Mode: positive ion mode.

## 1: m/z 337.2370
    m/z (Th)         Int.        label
      71.050         1571     C4H7O+
      79.054         3357      C6H7+
      81.034         2279     C5H5O+
      81.070        10000      C6H9+
      83.049         1042     C5H7O+
      85.065         3613     C5H9O+
      91.054         1998      C7H7+
      93.070         3972      C7H9+
      95.049         2834     C6H7O+
      95.086         3435     C7H11+
      99.081         2319    C6H11O+
     105.070         2202      C8H9+
     107.049         1996     C7H7O+
     107.086         2598     C8H11+
     109.065         5518     C7H9O+
     109.101         1273     C8H13+
     113.096         3784    C7H13O+
     117.070         1498      C9H9+
     119.086         1973     C9H11+
     121.065         1070     C8H9O+
     121.101         1990     C9H13+
     123.081         2524    C8H11O+
     131.086         1926    C10H11+
     133.101         1685    C10H13+
     135.081         1362    C9H11O+
     135.117         2439    C10H15+
     145.065         1130    C10H9O+
     145.102         1610    C11H13+
     149.096         1179   C10H13O+
     159.117         1719    C12H15+
     161.096         1073   C11H13O+
     177.128         1298   C12H17O+
     187.112         2086
     273.185         3389 C18H25O2+ (loss of C2H8O2)
     291.195         7485 C18H27O3+ (loss of C2H6O)
     337.237         3308 C20H33O4+ (precursor)
Assignment: Composition C20H33O4+; not identified further. Confidence 1.00. Retention time: 9.9 min.

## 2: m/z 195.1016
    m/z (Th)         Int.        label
      79.055          500      C6H7+
      81.070          858      C6H9+
      83.049          309
      85.101         1410
      89.039         1014      C7H5+
      91.054          408      C7H7+
      93.070          753      C7H9+
      95.086          434     C7H11+
      97.065          446 C6H9O+ (loss of C5H6O2)
     107.086         1451 C8H11+ (loss of C3H4O3)
     109.101          304
     111.044          322
     117.034         2668 C8H5O+ (loss of C3H10O2)
     121.101          486 C9H13+ (loss of C2H2O3)
     125.096         2917 C8H13O+ (loss of C3H2O2)
     134.036          389
     135.044         1270 C8H7O2+ (loss of C3H8O)
     135.081          463 C9H11O+ (loss of C2H4O2)
     135.117          510
     136.048          443
     137.096          428 C9H13O+ (loss of C2H2O2)
     145.029         7607
     149.060         1532 C9H9O2+ (loss of C2H6O)
     149.096          422 C10H13O+ (loss of CH2O2)
     153.091        10000 C9H13O2+ (loss of C2H2O)
     163.039          875
     177.055         8901
     195.102         1808 C11H15O3+ (precursor)
Assignment: Composition C11H15O3+; not identified further. Confidence 1.00. Retention time: 10.0 min.

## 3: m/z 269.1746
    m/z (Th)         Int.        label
      71.050          731     C4H7O+
      79.055         3975      C6H7+
      81.070        10000      C6H9+
      83.049         1165     C5H7O+
      83.086         2018     C6H11+
      85.065          660     C5H9O+
      91.054         2303      C7H7+
      93.070         7793      C7H9+
      95.049         1004     C6H7O+
      95.086         2632     C7H11+
      97.065         1857     C6H9O+
      99.081          588    C6H11O+
     105.070          956      C8H9+
     107.086         4373     C8H11+
     109.065          638     C7H9O+
     109.102          569     C8H13+
     111.081         1213    C7H11O+
     117.070         1234      C9H9+
     119.086          633     C9H11+
     121.065          309
     121.101         2808     C9H13+
     123.081          566    C8H11O+
     123.117          521     C9H15+
     131.086         1868    C10H11+
     133.101         1689    C10H13+
     135.081          470    C9H11O+
     135.117         1553    C10H15+
     147.117          364
     149.133         5479    C11H17+
     159.117         3203    C12H15+
     177.128         1559 C12H17O+ (loss of C3H8O3)
     191.143         1248 C13H19O+ (loss of C2H6O3)
     195.138         1790 C12H19O2+ (loss of C3H6O2)
     269.175         7134 C15H25O4+ (precursor)
Assignment: Composition C15H25O4+; not identified further. Confidence 1.00. Retention time: 10.0 min.

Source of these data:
Organism listed for the study: Solanum lycopersicum
Acquired on: Q Exactive
Preparation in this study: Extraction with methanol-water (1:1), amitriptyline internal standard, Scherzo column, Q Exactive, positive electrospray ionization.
Extract: methanol-water (1:1)
Method: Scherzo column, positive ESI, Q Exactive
Study: Tomato Endophyte Positive Mode
Keywords: Tomato, Endophyte
